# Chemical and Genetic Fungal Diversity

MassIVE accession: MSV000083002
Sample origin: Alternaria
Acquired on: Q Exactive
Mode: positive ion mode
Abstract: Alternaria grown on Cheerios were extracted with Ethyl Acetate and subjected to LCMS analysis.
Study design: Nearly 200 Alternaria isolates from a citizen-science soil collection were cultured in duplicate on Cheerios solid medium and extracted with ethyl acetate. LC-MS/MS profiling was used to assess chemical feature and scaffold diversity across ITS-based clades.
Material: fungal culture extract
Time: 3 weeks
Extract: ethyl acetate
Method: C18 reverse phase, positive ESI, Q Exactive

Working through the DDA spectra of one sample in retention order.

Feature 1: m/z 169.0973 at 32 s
top, above 60% of base peak	169.0973 [precursor]
high, 25-60%	70.0652 [C4H8N+ (loss of C4H5NO2)] 133.0761 [C8H9N2+ (loss of 2 H2O)] 151.0865 [C8H11N2O+ (loss of H2O)]
mid, 5-25%	81.0700 [C6H9+ (loss of C2H4N2O2)] 85.0284 [C4H5O2+ (loss of C4H8N2)] 95.0856 [C7H11+ (loss of CH2N2O2)] 98.0601 [C5H8NO+ (loss of C3H5NO)] 109.0285 [C6H5O2+ (loss of C2H8N2)] 111.0441 [C6H7O2+ (loss of C2H6N2)] 123.0804 125.0597 [C7H9O2+ (loss of CH4N2)] 127.0391 128.9508 141.0547 146.9615 151.0750 152.0706 [C8H10NO2+ (loss of NH3)]
low, below 5%	67.0544 [C5H7+] 69.0700 [C5H9+] 79.0543 [C6H7+ (loss of C2H6N2O2)] 108.0683 109.0649 [C7H9O+ (loss of CH4N2O)] 109.1013 111.0077 123.0443 [C7H7O2+ (loss of CH6N2)] 123.1168 124.0756 [C7H10NO+ (loss of CH3NO)] 125.0708 [C6H9N2O+ (loss of C2H4O)] 126.0317 126.0549 [C6H8NO2+ (loss of C2H5N)] 133.1011 140.0707 [C7H10NO2+ (loss of CH3N)] 141.1023 [C7H13N2O+ (loss of CO)] 150.0550 151.0398
Call: Ion formula C8H13N2O2+; adduct and structure open.

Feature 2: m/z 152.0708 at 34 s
top, above 60% of base peak	110.0601 [C6H8NO+ (loss of C2H2O)] 152.0706 [precursor]
high, 25-60%	111.0441 [C6H7O2+ (loss of C2H3N)] 125.0710 136.0394 [C7H6NO2+ (loss of CH4)]
mid, 5-25%	67.0544 [C5H7+ (loss of C3H3NO2)] 79.0543 [C6H7+ (loss of C2H3NO2)] 83.0492 [C5H7O+ (loss of C3H3NO)] 107.0493 [C7H7O+ (loss of CH3NO)] 107.0856 109.0761 125.0600 [C7H9O2+ (loss of HCN)] 135.0806
low, below 5%	70.0653 81.0335 81.0700 [C6H9+ (loss of C2HNO2)] 88.0232 89.0598 93.0336 93.0700 [C7H9+ (loss of CHNO2)] 95.0492 95.0855 97.0285 97.0648 105.0700 111.0804 111.9684 123.0805 124.0757 125.0235 125.0959 128.9865 129.9780 133.0761 134.0601 135.0442
Call: Ion formula C8H10NO2+; adduct and structure open.

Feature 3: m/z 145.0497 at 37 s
top, above 60% of base peak	99.0441 [C5H7O2+ (loss of CH2O2)]
high, 25-60%	71.0493 [C4H7O+ (loss of C2H2O3)] 122.0193 127.0391 [C6H7O3+ (loss of H2O)] 145.0500 [precursor]
mid, 5-25%	72.0809 81.0336 [C5H5O+ (loss of CH2O2 + H2O)] 85.0285 [C4H5O2+ (loss of C2H4O2)] 86.0965 98.0602 100.0757 118.0653
low, below 5%	53.0389 55.0181 55.0546 57.0338 81.0701 85.0649 98.0966 100.0473 100.1120 117.0701 121.9664 128.0501
Call: Ion formula C6H9O4+; adduct and structure open.

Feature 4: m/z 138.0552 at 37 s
top, above 60% of base peak	138.0551 [precursor]
mid, 5-25%	56.9651 83.0492 [C5H7O+ (loss of C2HNO)] 94.0652 [C6H8N+ (loss of CO2)] 95.0492 [C6H7O+ (loss of HNCO)] 109.0285 [C6H5O2+ (loss of CH3N)] 111.0441 [C6H7O2+ (loss of HCN)] 120.0445 [C7H6NO+ (loss of H2O)] 121.0285 [C7H5O2+ (loss of NH3)] 121.0761 127.0390
low, below 5%	53.0390 [C4H5+ (loss of C3H3NO2)] 55.0182 [C3H3O+ (loss of C4H5NO)] 55.0546 [C4H7+ (loss of C3HNO2)] 65.0388 [C5H5+ (loss of C2H3NO2)] 67.0544 [C5H7+ (loss of C2HNO2)] 79.0543 [C6H7+ (loss of CHNO2)] 81.0335 [C5H5O+ (loss of C2H3NO)] 81.0700 85.0284 [C4H5O2+ (loss of C3H3N)] 91.0542 93.0335 [C6H5O+ (loss of CH3NO)] 93.0700 95.0128 [C5H3O2+ (loss of C2H5N)] 95.0856 96.0443 [C5H6NO+ (loss of C2H2O)] 97.0285 [C5H5O2+ (loss of C2H3N)] 97.0649 109.0525 109.0646 110.0316 110.0602 [C6H8NO+ (loss of CO)] 111.0553 111.0804 128.0423 128.9510
Call: Ion formula C7H8NO2+; adduct and structure open.

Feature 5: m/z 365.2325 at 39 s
top, above 60% of base peak	329.2109 [C21H29O3+ (loss of 2 H2O)]
high, 25-60%	72.0809 123.0445 [C7H7O2+] 189.1644 [C14H21+] 347.2207 [C21H31O4+ (loss of H2O)]
mid, 5-25%	55.0548 [C4H7+] 81.0699 [C6H9+] 95.0492 [C6H7O+] 95.0858 [C7H11+] 99.0803 [C6H11O+] 107.0856 [C8H11+] 109.1014 [C8H13+] 119.0859 [C9H11+] 121.1012 [C9H13+] 127.1126 [C8H15O+] 141.0542 [C7H9O3+] 145.1012 [C11H13+] 147.1173 [C11H15+] 159.1165 [C12H15+] 187.1482 [C14H19+] 221.1174 [C13H17O3+] 243.1382 247.0202 249.1501 259.0214 311.2000 [C21H27O2+ (loss of 3 H2O)] 330.2123 348.2239 365.2353 [precursor]
low, below 5%	123.1169 [C9H15+] 164.9295 201.1642 [C15H21+] 203.1062 [C13H15O2+] 225.1282 293.1917 330.3109
Call: C21H33O5+; most likely C21H32O5 as [M+H]+. No structure assigned.

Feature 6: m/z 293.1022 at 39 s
top, above 60% of base peak	257.0810 [C15H13O4+ (loss of 2 H2O)]
high, 25-60%	275.0916 [C15H15O5+ (loss of H2O)]
mid, 5-25%	201.0912 213.0912 [C14H13O2+ (loss of CH4O4)] 229.0861 [C14H13O3+ (loss of CH2O2 + H2O)] 239.0702 [C15H11O3+ (loss of 3 H2O)] 258.0844 288.0532 293.1026 [precursor]
low, below 5%	69.0336 [C4H5O+] 197.0598 198.0677 211.0755 230.0896 231.1016 [C14H15O3+ (loss of CH2O3)] 243.0654 247.0967 [C14H15O4+ (loss of CH2O2)] 270.0428 276.0948
Call: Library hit: Altenuene; C15H16O6; [M+H]+; COc1cc(O)c2c(c1)C1=CC(O)C(O)CC1(C)OC2=O. Belongs to Organoheterocyclic compounds > Benzopyrans.

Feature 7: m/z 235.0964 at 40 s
top, above 60% of base peak	217.0858 [C13H13O3+ (loss of H2O)] 235.0959 [precursor]
high, 25-60%	189.0912 [C12H13O2+ (loss of CH2O2)] 191.0704 [C11H11O3+ (loss of C2H4O)]
mid, 5-25%	161.0962 [C11H13O+ (loss of C2H2O3)] 172.0970 174.0677 175.0753 [C11H11O2+ (loss of C2H4O2)] 179.1064 [C11H15O2+ (loss of C2O2)] 185.0598 [C12H9O2+ (loss of CH6O2)] 193.0496 [C10H9O4+ (loss of C3H6)] 193.9303 207.0659 [C11H11O4+ (loss of C2H4)] 211.9411 218.0901
low, below 5%	57.0703 [C4H9+] 95.0855 [C7H11+] 107.0854 113.9638 119.0853 120.0808 129.0699 [C10H9+] 133.1011 [C10H13+] 147.1172 [C11H15+ (loss of C2O4)] 157.1011 158.0599 159.1174 161.0603 [C10H9O2+ (loss of C3H6O2)] 163.1480 175.1115 177.0162 188.9247 189.1277 190.0959 192.0753 217.0491
Call: C13H15O4+; most likely C13H14O4 as [M+H]+. No structure assigned.

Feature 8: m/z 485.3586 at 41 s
top, above 60% of base peak	184.1698 [C11H22NO+] 485.3588 [precursor]
high, 25-60%	102.0915 [C5H12NO+]
mid, 5-25%	302.1962 [C15H28NO5+] 385.2697 [C20H37N2O5+]
low, below 5%	84.0808 [C5H10N+] 123.1171 [C9H15+] 128.1071 [C7H14NO+] 162.0761 185.1734 202.1074 [C9H16NO4+] 285.1803 345.2363
Call: C26H49N2O6+; most likely C26H48N2O6 as [M+H]+. No structure assigned. Class: Piperidines.
Chance of each structure for C26H48N2O6 [M+H]+: 49% CC1(C)CC(OC(=O)CCC(=O)OC2CC(C)(C)N(CCO)C(C)(C)C2)CC(C)(C)N1CCO; 5% CCON1C(C)(C)CC(OC(=O)CCC(=O)OC2CC(C)(C)N(OCC)C(C)(C)C2)CC1(C)C; 46% not listed

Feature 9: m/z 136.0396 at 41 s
top, above 60% of base peak	136.0394 [precursor]
high, 25-60%	109.0285 [C6H5O2+ (loss of HCN)]
mid, 5-25%	53.0390 [C4H5+ (loss of C3HNO2)] 79.0543 81.0699 91.0543 94.0288 [C5H4NO+ (loss of C2H2O)] 109.0649 127.0390
low, below 5%	55.0182 67.0544 80.0495 81.0335 [C5H5O+ (loss of C2HNO)] 92.0577 93.0700 94.0652 95.0492 95.0855 107.0493 107.0855 108.0445 [C6H6NO+ (loss of CO)] 109.0762 109.1012 118.0652 119.0492
Call: Ion formula C7H6NO2+; adduct and structure open.

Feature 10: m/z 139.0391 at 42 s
top, above 60% of base peak	121.0285 [C7H5O2+ (loss of H2O)] 139.0391 [precursor]
high, 25-60%	83.0492 [C5H7O+ (loss of C2O2)] 97.0649 111.0441 [C6H7O2+ (loss of CO)] 116.9659 121.0761
mid, 5-25%	55.0182 [C3H3O+ (loss of C4H4O2)] 55.0546 [C4H7+ (loss of C3O3)] 56.9651 58.0654 65.0388 [C5H5+ (loss of C2H2O3)] 67.0544 [C5H7+ (loss of C2O3)] 69.0337 [C4H5O+ (loss of C3H2O2)] 69.0700 74.0965 79.0543 80.0496 81.0699 93.0335 [C6H5O+ (loss of CH2O2)] 93.0699 94.0652 95.0128 [C5H3O2+ (loss of C2H4O)] 95.0492 [C6H7O+ (loss of CO2)] 97.0285 [C5H5O2+ (loss of C2H2O)] 111.0554 111.0805 111.9683 112.0394 112.0758 115.9702 120.0445 121.0650 122.0319 122.0603 122.0840
Call: Ion formula C7H7O3+; adduct and structure open.

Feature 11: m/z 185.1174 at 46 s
top, above 60% of base peak	81.0699 [C6H9+] 121.1012 [C9H13+ (loss of CH2O2 + H2O)] 167.1067 [C10H15O2+ (loss of H2O)] 185.1171 [precursor]
high, 25-60%	123.1168 [C9H15+ (loss of CH2O3)]
mid, 5-25%	57.0702 [C4H9+] 67.0544 [C5H7+] 70.0652 79.0543 [C6H7+] 84.9597 85.0284 [C4H5O2+] 93.0699 [C7H9+ (loss of C3H8O3)] 95.0855 [C7H11+ (loss of C3H6O3)] 97.0648 [C6H9O+ (loss of C4H8O2)] 102.0550 102.0914 111.0440 [C6H7O2+ (loss of C4H10O)] 122.1045 125.0597 [C7H9O2+ (loss of C3H8O)] 131.0856 [C10H11+ (loss of 3 H2O)] 139.0754 [C8H11O2+ (loss of C2H6O)] 139.1118 [C9H15O+ (loss of CH2O2)] 140.0704 149.0961 [C10H13O+ (loss of 2 H2O)] 167.0702 167.9977 168.1104
low, below 5%	82.0732 102.9703 107.0856 116.0706 121.0652 123.0805 143.9969 153.0545 162.0074
Call: The ion is best explained as C10H17O3+.

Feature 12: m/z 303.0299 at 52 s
top, above 60% of base peak	273.0194 [C11H11Cl2N2O2+ (loss of CH2O)]
high, 25-60%	113.0598 [C6H9O2+] 285.0193 [C12H11Cl2N2O2+ (loss of H2O)]
mid, 5-25%	118.0651 [C8H8N+] 130.0653 [C9H8N+] 134.0603 [C8H8NO+] 143.0731 146.0602 [C9H8NO+] 158.0602 [C10H8NO+] 162.0787 163.0866 [C9H11N2O+] 173.0710 [C10H9N2O+] 175.0867 [C10H11N2O+] 176.0707 [C10H10NO2+] 206.0368 [C11H9ClNO+ (loss of CH4ClNO2)] 219.0321 [C11H8ClN2O+ (loss of CH5ClO2)] 255.0089 [C11H9Cl2N2O+ (loss of CH4O2)] 274.0225 286.0224
low, below 5%	58.0654 82.9450 102.0914 119.0493 [C8H7O+] 131.0495 148.0757 155.0602 164.0706 174.0789 179.0256 185.0711 [C11H9N2O+] 194.0372 [C10H9ClNO+] 249.0422 257.0245 258.0074 261.0756 267.0101
Call: C12H13Cl2N2O3+; most likely C12H12Cl2N2O3 as [M+H]+. No structure assigned.

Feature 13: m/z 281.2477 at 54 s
top, above 60% of base peak	69.0700 [C5H9+] 81.0700 [C6H9+] 83.0856 [C6H11+] 95.0856 [C7H11+] 97.1013 [C7H13+] 245.2265 [C18H29+ (loss of 2 H2O)] 258.0917 263.2372 [C18H31O+ (loss of H2O)]
high, 25-60%	55.0546 [C4H7+] 57.0703 [C4H9+] 67.0544 [C5H7+] 71.0857 [C5H11+] 109.1012 [C8H13+] 111.1170 [C8H15+] 121.1012 [C9H13+] 133.1012 [C10H13+] 135.1169 [C10H15+] 147.1170 [C11H15+] 149.1324 [C11H17+] 161.1325 272.0811
mid, 5-25%	93.0699 [C7H9+] 105.0701 [C8H9+] 107.0856 [C8H11+] 119.0857 [C9H11+] 123.1169 [C9H15+] 125.1327 [C9H17+] 137.0963 [C9H13O+] 151.1121 [C10H15O+] 163.1485 [C12H19+] 165.1277 [C11H17O+] 175.1482 179.1437 [C12H19O+] 189.1635 221.2267 [C16H29+ (loss of C2H4O2)] 245.0810
Call: Ion formula C18H33O2+; adduct and structure open.

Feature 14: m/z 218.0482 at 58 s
top, above 60% of base peak	132.0479 [C5H10NOS+ (loss of C3H2O3)]
high, 25-60%	87.0263 [C4H7S+] 104.0529 [C4H10NS+] 137.0598 [C8H9O2+ (loss of H3NO2S)] 156.0655 [C7H10NO3+ (loss of CH2OS)] 190.0533 [C7H12NO3S+ (loss of CO)] 200.0377 [C8H10NO3S+ (loss of H2O)] 218.0483 [precursor]
mid, 5-25%	57.0703 [C4H9+] 70.0653 [C4H8N+] 87.0077 [C3H3O3+] 87.0441 [C4H7O2+] 104.0343 [C3H6NO3+] 113.0599 [C6H9O2+] 121.1011 172.0429 [C7H10NO2S+ (loss of CH2O2)] 172.9529 175.0749 176.9719 181.0859 183.0304 183.0656 189.0909 190.9625 191.0714 194.9435 194.9823 200.1280
low, below 5%	81.0698 [C6H9+] 95.0855 [C7H11+] 105.0333 [C7H5O+] 149.0122 153.0909 155.0703 [C8H11O3+ (loss of HNOS)] 163.0751 183.1020
Call: Ion formula probably C8H12NO4S+.

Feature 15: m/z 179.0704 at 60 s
top, above 60% of base peak	161.0598 [C10H9O2+ (loss of H2O)] 179.0699 [precursor]
high, 25-60%	95.0492 [C6H7O+ (loss of C4H4O2)] 133.0649 [C9H9O+ (loss of CH2O2)]
mid, 5-25%	55.0182 [C3H3O+] 56.9651 57.0702 58.0654 91.0543 [C7H7+ (loss of C3H4O3)] 105.0700 [C8H9+ (loss of C2H2O3)] 107.0491 [C7H7O+ (loss of C3H4O2)] 109.0649 [C7H9O+ (loss of C3H2O2)] 119.0492 [C8H7O+ (loss of C2H4O2)] 120.0446 135.0442 [C8H7O2+ (loss of C2H4O)] 136.0395 137.0598 [C8H9O2+ (loss of C2H2O)] 147.0442 [C9H7O2+ (loss of CH4O)] 151.0755 [C9H11O2+ (loss of CO)] 151.0869 152.0700 157.0573 162.0653
low, below 5%	73.0285 81.0700 108.0446 121.0650 [C8H9O+ (loss of C2H2O2)] 123.0078 123.0443 123.0804 [C8H11O+ (loss of C2O2)] 133.1013 134.0598 136.0759 138.0548 155.9751 160.0393
Call: C10H11O3+; most likely C10H10O3 as [M+H]+. No structure assigned.
Chance of each structure for C10H10O3 [M+H]+: 11% 3-methyl-3,4-dihydro-1H-isochromene-5,8-dione, CC1CC2=C(CO1)C(=O)C=CC2=O; 89% not listed

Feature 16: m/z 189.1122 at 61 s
top, above 60% of base peak	97.1013 [C7H13+ (loss of C2H4O4)] 125.0962 [C8H13O+ (loss of CH2O2 + H2O)]
high, 25-60%	55.0546 [C4H7+] 56.9651 69.0336 [C4H5O+] 69.0700 [C5H9+] 81.0698 [C6H9+] 83.0856 [C6H11+] 105.0700 [C8H9+ (loss of CH8O4)] 107.0855 [C8H11+ (loss of CH6O4)] 113.9636 131.9742 136.0282 145.0331 149.0230 161.0597 161.0958 162.0549 166.9886 170.0811 173.0809 [C8H13O4+ (loss of CH4)] 189.1117 [precursor]
mid, 5-25%	57.0702 [C4H9+] 67.0542 [C5H7+] 79.0542 [C6H7+] 83.0490 [C5H7O+] 93.0700 [C7H9+ (loss of C2H8O4)] 97.0646 [C6H9O+ (loss of C3H8O3)] 111.0443 [C6H7O2+ (loss of C3H10O2)] 119.0853 137.0600 [C8H9O2+ (loss of CH8O2)] 146.0602 148.0402 148.9773 153.0913 [C9H13O2+ (loss of 2 H2O)] 165.9815
Call: C9H17O4+; most likely C9H16O4 as [M+H]+. No structure assigned.

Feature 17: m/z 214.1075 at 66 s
top, above 60% of base peak	172.0969 [C8H14NO3+ (loss of C2H2O)]
mid, 5-25%	57.0702 [C4H9+] 85.0648 [C5H9O+] 86.0965 151.0731 214.1076 [precursor]
low, below 5%	81.0700 88.0758 95.0492 102.0186 125.0233 129.0911 149.9405 154.0863 155.0704 169.0974 173.1004 179.0703 197.0786
Call: Ion formula C10H16NO4+; adduct and structure open.

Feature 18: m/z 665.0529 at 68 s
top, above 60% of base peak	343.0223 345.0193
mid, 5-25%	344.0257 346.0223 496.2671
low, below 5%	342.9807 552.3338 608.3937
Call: Unassigned.
